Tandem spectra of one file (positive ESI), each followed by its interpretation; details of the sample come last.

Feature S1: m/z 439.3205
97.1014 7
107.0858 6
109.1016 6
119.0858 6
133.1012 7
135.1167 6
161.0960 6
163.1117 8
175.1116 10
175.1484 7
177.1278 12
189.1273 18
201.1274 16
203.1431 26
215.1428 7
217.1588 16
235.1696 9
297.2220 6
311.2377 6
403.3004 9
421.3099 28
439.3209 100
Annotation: The ion is C29H43O3+. Retention 442 s.
Peak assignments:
  97.1014 C7H13+
  107.0858 C8H11+
  109.1016 C8H13+
  119.0858 C9H11+
  133.1012 C10H13+
  135.1167 C10H15+
  161.0960 C11H13O+
  163.1117 C11H15O+
  175.1116 C12H15O+
  175.1484 C13H19+
  177.1278 C12H17O+
  189.1273 C13H17O+
  201.1274 C14H17O+
  203.1431 C14H19O+
  215.1428 C15H19O+
  217.1588 C15H21O+
  235.1696 C15H23O2+
  297.2220 C21H29O+
  311.2377 C22H31O+
  403.3004 C29H39O+ (2 H2O lost)
  421.3099 C29H41O2+ (H2O lost)
  439.3209 C29H43O3+ precursor

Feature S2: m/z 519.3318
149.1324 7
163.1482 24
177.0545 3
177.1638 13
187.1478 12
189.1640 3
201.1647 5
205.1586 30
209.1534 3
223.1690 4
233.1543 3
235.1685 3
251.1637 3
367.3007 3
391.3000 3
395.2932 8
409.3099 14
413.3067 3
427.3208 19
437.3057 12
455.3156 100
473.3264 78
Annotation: Ion C30H47O7+, likely [M+H]+ of C30H46O7; structure open. Retention 449 s.
Peak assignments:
  149.1324 C11H17+
  163.1482 C12H19+
  177.1638 C13H21+
  187.1478 C14H19+
  201.1647 C15H21+
  205.1586 C14H21O+
  409.3099 C28H41O2+
  427.3208 C28H43O3+ (C2H4O4 lost)
  437.3057 C29H41O3+ (CH6O4 lost)
  455.3156 C29H43O4+ (CH2O2 + H2O lost)
  473.3264 C29H45O5+ (CH2O2 lost)

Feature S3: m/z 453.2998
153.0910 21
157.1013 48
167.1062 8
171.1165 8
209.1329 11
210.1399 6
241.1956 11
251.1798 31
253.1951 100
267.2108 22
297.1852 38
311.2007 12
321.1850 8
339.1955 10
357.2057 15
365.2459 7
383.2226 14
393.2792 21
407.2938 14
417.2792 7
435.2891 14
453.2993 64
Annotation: The ion is C29H41O4+. Retention 453 s.
Peak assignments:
  153.0910 C9H13O2+
  157.1013 C12H13+
  167.1062 C10H15O2+
  171.1165 C13H15+
  209.1329 C16H17+
  241.1956 C18H25+
  251.1798 C19H23+
  253.1951 C19H25+
  267.2108 C20H27+
  297.1852 C20H25O2+
  311.2007 C21H27O2+
  321.1850 C22H25O2+
  339.1955 C22H27O3+
  357.2057 C22H29O4+ (C7H12 lost)
  383.2226 C24H31O4+ (C5H10 lost)
  393.2792 C27H37O2+ (C2H4O2 lost)
  407.2938 C28H39O2+ (CH2O2 lost)
  417.2792 C29H37O2+ (2 H2O lost)
  435.2891 C29H39O3+ (H2O lost)
  453.2993 C29H41O4+ precursor

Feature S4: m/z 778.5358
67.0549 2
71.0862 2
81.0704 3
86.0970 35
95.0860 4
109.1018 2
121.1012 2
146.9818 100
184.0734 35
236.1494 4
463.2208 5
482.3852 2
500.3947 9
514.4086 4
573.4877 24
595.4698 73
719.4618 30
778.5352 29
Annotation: Ion C42H78NNaO8P+, likely [M+Na]+ of C42H78NO8P; structure open. Class: Glycerophospholipids. Retention 501 s.
Peak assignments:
  86.0970 C5H12N+
  146.9818 C2H5NaO4P+
  236.1494 C10H22NO5+
  719.4618 C39H69NaO8P+ (C3H9N lost)
  778.5352 C42H78NNaO8P+ precursor

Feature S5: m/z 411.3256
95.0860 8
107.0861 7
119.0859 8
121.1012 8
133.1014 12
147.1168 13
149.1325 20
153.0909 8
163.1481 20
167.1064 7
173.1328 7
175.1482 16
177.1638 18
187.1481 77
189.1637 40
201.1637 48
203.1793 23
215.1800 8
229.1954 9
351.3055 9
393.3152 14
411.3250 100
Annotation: The ion is C28H43O2+. Retention 462 s.
Peak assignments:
  95.0860 C7H11+
  107.0861 C8H11+
  119.0859 C9H11+
  121.1012 C9H13+
  133.1014 C10H13+
  147.1168 C11H15+
  149.1325 C11H17+
  153.0909 C9H13O2+
  163.1481 C12H19+
  167.1064 C10H15O2+
  173.1328 C13H17+
  175.1482 C13H19+
  177.1638 C13H21+
  187.1481 C14H19+
  189.1637 C14H21+
  201.1637 C15H21+
  203.1793 C15H23+
  215.1800 C16H23+
  229.1954 C17H25+
  351.3055 C26H39+ (C2H4O2 lost)
  393.3152 C28H41O+ (H2O lost)
  411.3250 C28H43O2+ precursor

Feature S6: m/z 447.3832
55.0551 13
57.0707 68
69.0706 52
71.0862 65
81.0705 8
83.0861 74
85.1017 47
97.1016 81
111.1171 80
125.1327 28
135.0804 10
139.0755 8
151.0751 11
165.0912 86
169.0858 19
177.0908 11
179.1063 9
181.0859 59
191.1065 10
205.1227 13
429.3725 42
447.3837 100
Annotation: Ion C29H51O3+, likely [M+H]+ of C29H50O3; structure open. Class: Prenol lipids. Retention 463 s.
Peak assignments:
  55.0551 C4H7+
  57.0707 C4H9+
  69.0706 C5H9+
  71.0862 C5H11+
  81.0705 C6H9+
  83.0861 C6H11+
  85.1017 C6H13+
  97.1016 C7H13+
  111.1171 C8H15+
  125.1327 C9H17+
  135.0804 C9H11O+
  139.0755 C8H11O2+
  151.0751 C9H11O2+
  165.0912 C10H13O2+
  169.0858 C9H13O3+
  177.0908 C11H13O2+
  179.1063 C11H15O2+
  181.0859 C10H13O3+
  191.1065 C12H15O2+
  205.1227 C13H17O2+
  429.3725 C29H49O2+ (H2O lost)
  447.3837 C29H51O3+ precursor
Candidates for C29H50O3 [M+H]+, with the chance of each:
  Tocopherylquinone, CC1=C(C)C(=O)C(CCC(C)(O)CCCC(C)CCCC(C)CCCC(C)C)=C(C)C1=O, p=0.28
  Cc1c(O)c(C)c2c(c1CO)OC(C)(CCCC(C)CCCC(C)CCCC(C)C)CC2, p=0.13
  CC1=C(C)C2(O)OC(C)(CCCC(C)CCCC(C)CCCC(C)C)CCC2=C(C)C1=O, p=0.08
  Cc1c(C)c2c(c(C)c1OO)CCC(C)(CCCC(C)CCCC(C)CCCC(C)C)O2, p=0.07
  CC1=C(C)C2=C(CCC(C)(CCCC(C)CCCC(C)CCCC(C)C)O2)C(C)(O)C1=O, p=0.07
  other, p=0.37

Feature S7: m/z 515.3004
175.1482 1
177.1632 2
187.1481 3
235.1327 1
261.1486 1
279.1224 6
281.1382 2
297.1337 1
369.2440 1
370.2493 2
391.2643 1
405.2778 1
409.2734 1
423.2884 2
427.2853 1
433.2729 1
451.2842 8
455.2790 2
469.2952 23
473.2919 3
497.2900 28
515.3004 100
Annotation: The ion is C30H43O7+. Retention 455 s.
Peak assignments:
  175.1482 C13H19+
  177.1632 C13H21+
  187.1481 C14H19+
  235.1327 C14H19O3+
  261.1486 C16H21O3+
  279.1224 C15H19O5+
  281.1382 C15H21O5+
  297.1337 C15H21O6+
  369.2440 C24H33O3+
  391.2643 C27H35O2+
  409.2734 C27H37O3+
  427.2853 C27H39O4+ (C3H4O3 lost)
  433.2729 C29H37O3+ (CH6O4 lost)
  451.2842 C29H39O4+ (CH2O2 + H2O lost)
  455.2790 C28H39O5+ (C2H4O2 lost)
  469.2952 C29H41O5+ (CH2O2 lost)
  473.2919 C28H41O6+ (C2H2O lost)
  497.2900 C30H41O6+ (H2O lost)
  515.3004 C30H43O7+ precursor

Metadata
Organism: Theobroma cacao
Instrument: Orbitrap Fusion
Study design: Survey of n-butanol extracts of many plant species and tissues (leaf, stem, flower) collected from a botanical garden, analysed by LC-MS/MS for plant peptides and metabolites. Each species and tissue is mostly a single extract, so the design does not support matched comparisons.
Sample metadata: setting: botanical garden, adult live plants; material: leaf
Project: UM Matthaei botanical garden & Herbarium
